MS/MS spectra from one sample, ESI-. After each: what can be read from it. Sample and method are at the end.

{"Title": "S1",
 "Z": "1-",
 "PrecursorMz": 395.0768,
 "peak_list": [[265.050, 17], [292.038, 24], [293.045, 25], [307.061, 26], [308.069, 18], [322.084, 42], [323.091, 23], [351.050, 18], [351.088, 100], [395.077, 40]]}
The ion is C21H15O8-. Estimated probability 0.97. Collision energy 27.5.
Peak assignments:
  395.077 = precursor
  351.088 = C20H15O6- (CO2 lost)
  322.084 = C19H14O5-•
  308.069 = C18H12O5-•
  307.061 = C18H11O5- (C3H4O3 lost)
  293.045 = C17H9O5-

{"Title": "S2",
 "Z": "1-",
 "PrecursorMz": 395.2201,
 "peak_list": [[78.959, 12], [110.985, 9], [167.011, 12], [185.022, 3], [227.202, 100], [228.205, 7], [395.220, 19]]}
C18H36O7P-; most likely C18H37O7P as [M-H]-. No structure assigned. Class: Glycerophospholipids. Estimated probability 0.98. Collision energy 27.5.
Structure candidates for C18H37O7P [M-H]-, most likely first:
  CCCCCCCCCCCCCC(=O)OCC(O)COP(=O)(O)OC (in silico) (0.14)
  (2-methoxy-3-phosphonooxypropyl) tetradecanoate, CCCCCCCCCCCCCC(=O)OCC(COP(=O)(O)O)OC (0.05)
  CCCCCCCCCCCCCC(=O)OC(CO)COP(=O)(O)OC (in silico) (0.04)
  not listed (0.77)
Peak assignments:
  395.220 = precursor
  227.202 = C14H27O2-
  167.011 = C4H8O5P-
  110.985 = CH4O4P-
  78.959 = O3P-

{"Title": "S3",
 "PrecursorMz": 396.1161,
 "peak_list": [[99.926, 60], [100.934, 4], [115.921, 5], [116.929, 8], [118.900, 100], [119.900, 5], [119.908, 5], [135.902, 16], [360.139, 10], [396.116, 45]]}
Unassigned. Collision energy 27.5.

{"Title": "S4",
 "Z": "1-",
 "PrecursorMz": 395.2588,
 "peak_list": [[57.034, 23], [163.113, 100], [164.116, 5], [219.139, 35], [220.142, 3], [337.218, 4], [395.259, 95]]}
C26H35O3-; most likely C26H36O3 as [M-H]-. No structure assigned. Class: Benzene and substituted derivatives. Estimated probability 1.00. Collision energy 27.5.
Peak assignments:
  395.259 = precursor
  219.139 = C14H19O2-
  163.113 = C11H15O-
  57.034 = C3H5O-

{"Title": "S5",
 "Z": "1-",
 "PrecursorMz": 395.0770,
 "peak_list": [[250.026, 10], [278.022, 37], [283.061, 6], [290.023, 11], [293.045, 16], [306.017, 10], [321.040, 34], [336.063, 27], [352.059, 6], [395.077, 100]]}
The ion is C21H15O8-. Estimated probability 0.98. Collision energy 27.5.
Peak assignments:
  395.077 = precursor
  352.059 = C19H12O7-•
  293.045 = C17H9O5-
  283.061 = C16H11O5-

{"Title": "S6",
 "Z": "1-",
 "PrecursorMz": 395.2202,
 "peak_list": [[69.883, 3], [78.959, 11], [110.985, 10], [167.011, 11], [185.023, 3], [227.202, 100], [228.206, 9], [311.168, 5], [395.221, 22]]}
C18H36O7P-; most likely C18H37O7P as [M-H]-. No structure assigned. Class: Glycerophospholipids. Estimated probability 0.98. Collision energy 27.5.
Structure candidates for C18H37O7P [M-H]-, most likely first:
  CCCCCCCCCCCCCC(=O)OCC(O)COP(=O)(O)OC (in silico) (0.14)
  (2-methoxy-3-phosphonooxypropyl) tetradecanoate, CCCCCCCCCCCCCC(=O)OCC(COP(=O)(O)O)OC (0.05)
  CCCCCCCCCCCCCC(=O)OC(CO)COP(=O)(O)OC (in silico) (0.04)
  not listed (0.77)
Peak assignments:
  395.221 = precursor
  227.202 = C14H27O2-
  167.011 = C4H8O5P-
  110.985 = CH4O4P-
  78.959 = O3P-

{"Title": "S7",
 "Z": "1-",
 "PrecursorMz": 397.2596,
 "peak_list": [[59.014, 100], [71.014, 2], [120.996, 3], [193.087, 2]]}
The ion is C22H37O6-. Estimated probability 0.96. Collision energy 27.5.
Peak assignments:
  59.014 = C2H3O2-

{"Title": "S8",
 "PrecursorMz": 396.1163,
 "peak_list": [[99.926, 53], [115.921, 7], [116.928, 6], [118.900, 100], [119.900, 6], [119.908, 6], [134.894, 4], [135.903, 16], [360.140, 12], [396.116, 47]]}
Unassigned. Collision energy 27.5.

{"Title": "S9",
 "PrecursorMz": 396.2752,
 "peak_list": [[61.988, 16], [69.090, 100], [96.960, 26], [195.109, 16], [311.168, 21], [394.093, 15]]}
Unassigned. Collision energy 27.5.

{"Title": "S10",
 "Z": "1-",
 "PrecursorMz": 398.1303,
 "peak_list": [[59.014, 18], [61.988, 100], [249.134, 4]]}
Level 4: C14H24NO12-. Collision energy 27.5.
Peak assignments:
  59.014 = C2H3O2-

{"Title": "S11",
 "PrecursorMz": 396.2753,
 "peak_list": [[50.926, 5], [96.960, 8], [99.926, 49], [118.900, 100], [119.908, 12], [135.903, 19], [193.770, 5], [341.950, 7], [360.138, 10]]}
No confident match or formula. Collision energy 27.5.

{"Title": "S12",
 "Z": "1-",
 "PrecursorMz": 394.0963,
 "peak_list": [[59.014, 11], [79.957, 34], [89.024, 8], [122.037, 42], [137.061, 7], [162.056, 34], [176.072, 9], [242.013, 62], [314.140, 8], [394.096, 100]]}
C18H20NO7S-; most likely C18H21NO7S as [M-H]-. No structure assigned. Estimated probability 0.99. Collision energy 27.5.
Peak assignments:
  394.096 = precursor
  314.140 = C18H20NO4- (SO3 lost)
  242.013 = C9H8NO5S-
  176.072 = C10H10NO2-
  162.056 = C9H8NO2-
  137.061 = C8H9O2-
  122.037 = C7H6O2-•
  89.024 = C3H5O3-
  59.014 = C2H3O2-

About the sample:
Organism listed for the study: Rostellularia procumbens
Acquired on: Q Exactive
Title: Reference metabolome of Rostellularia procumbens, several tissues, redundant spectra removed
